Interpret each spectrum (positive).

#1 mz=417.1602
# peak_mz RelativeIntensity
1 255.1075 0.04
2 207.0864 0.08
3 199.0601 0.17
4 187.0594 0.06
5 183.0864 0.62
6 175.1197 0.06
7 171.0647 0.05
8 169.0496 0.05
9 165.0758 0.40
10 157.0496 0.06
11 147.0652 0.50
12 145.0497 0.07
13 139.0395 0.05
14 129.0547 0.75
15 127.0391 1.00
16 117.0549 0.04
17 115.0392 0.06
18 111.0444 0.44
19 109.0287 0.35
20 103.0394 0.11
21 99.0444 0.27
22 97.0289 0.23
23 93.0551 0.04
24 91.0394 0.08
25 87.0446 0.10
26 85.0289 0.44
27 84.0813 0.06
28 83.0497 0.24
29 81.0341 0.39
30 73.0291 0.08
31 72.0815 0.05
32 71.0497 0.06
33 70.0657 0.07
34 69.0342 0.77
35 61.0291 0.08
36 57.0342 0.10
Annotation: Likely formula C15H28O13 ([M+H]+, ion C15H29O13+). Observed at 24 s.

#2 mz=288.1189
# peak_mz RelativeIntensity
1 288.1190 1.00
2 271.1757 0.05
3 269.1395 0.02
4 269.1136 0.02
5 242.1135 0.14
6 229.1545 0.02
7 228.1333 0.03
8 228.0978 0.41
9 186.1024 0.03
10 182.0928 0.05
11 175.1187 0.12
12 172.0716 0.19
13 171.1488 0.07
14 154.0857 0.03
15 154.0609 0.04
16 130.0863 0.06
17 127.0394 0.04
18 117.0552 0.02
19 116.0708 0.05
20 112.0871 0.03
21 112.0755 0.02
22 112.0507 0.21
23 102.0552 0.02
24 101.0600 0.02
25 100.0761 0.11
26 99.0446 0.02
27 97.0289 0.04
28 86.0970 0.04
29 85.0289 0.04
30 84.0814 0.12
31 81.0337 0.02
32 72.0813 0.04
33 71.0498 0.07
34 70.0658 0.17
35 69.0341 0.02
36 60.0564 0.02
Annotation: Level 4: C11H17N3O6 | [M+H]+. Observed at 25 s.

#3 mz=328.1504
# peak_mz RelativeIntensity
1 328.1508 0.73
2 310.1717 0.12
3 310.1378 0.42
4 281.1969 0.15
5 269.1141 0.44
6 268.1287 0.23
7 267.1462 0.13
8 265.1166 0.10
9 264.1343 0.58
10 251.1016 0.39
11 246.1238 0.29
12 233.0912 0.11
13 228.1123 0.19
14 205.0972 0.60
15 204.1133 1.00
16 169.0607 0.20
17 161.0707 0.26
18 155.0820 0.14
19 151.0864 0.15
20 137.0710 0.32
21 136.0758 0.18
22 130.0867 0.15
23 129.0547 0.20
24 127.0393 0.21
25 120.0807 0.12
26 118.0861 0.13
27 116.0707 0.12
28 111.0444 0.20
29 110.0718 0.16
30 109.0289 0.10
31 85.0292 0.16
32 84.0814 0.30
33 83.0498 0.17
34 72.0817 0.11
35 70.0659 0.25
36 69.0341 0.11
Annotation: Best ion formula, uncertain: C14H22N3O6+. Another ion of the same compound would help confirm this. Observed at 28 s.

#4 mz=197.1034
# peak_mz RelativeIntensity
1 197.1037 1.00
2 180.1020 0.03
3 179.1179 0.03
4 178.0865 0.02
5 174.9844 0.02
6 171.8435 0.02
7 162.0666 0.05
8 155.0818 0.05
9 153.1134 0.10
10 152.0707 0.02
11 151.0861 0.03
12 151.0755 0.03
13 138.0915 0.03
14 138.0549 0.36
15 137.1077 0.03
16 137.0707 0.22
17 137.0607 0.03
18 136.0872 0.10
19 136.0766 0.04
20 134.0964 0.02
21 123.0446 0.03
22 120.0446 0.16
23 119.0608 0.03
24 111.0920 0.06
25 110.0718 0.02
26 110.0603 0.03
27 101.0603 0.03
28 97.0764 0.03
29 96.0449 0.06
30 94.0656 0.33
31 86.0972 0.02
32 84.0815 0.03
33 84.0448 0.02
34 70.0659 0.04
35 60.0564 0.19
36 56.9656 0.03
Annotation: Best ion formula, uncertain: C8H13N4O2+. Observed at 32 s.

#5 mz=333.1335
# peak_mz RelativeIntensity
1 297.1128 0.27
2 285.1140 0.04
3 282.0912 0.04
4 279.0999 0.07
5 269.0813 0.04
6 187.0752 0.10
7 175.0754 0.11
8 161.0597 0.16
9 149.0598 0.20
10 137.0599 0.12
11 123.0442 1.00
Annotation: Likely formula C18H20O6 ([M+H]+, ion C18H21O6+). Observed at 41 s.
Candidates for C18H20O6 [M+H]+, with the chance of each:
- OCC1C(Cc2ccc(O)c(O)c2)COC1c1ccc(O)c(O)c1 (in silico) 0.09
- OCC(=Cc1ccc(O)c(O)c1)C(CO)Cc1ccc(O)c(O)c1 0.06
- not listed 0.85

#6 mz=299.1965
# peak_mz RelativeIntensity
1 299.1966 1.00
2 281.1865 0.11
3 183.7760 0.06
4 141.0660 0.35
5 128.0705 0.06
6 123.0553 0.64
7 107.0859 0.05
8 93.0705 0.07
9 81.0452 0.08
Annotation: Best ion formula, uncertain: C15H27N2O4+. Observed at 153 s.

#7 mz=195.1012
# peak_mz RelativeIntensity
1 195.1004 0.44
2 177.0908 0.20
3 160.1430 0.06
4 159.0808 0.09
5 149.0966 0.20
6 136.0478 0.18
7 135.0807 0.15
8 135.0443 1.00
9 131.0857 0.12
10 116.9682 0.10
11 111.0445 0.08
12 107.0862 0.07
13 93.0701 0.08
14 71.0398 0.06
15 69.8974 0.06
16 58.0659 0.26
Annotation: Ion formula C11H15O3+; adduct and structure open. Observed at 157 s.

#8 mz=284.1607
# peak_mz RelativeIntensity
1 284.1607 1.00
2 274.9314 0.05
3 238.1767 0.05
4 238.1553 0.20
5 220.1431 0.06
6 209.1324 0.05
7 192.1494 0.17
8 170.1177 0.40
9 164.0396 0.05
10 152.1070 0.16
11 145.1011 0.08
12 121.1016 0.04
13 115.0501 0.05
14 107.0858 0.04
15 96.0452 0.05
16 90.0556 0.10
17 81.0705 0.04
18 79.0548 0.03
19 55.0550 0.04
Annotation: Formula only (level 4): C13H21N3O4, [M+H]+. Observed at 169 s.

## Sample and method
Organism or sample type: Rattus norvegicus
Instrument: Q Exactive
Time: time point 2
Material: feces
Method: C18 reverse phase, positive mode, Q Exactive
Strain: Sprague Dawley
Latitude and longitude as deposited: 42.06 N, 87.67 W
Extract: methanol-water methanol-water (1:1)
Treatment: prebiotic diet (GOS and polydextrose)
Dataset: ONR Primary - Stool and Plasma
MassIVE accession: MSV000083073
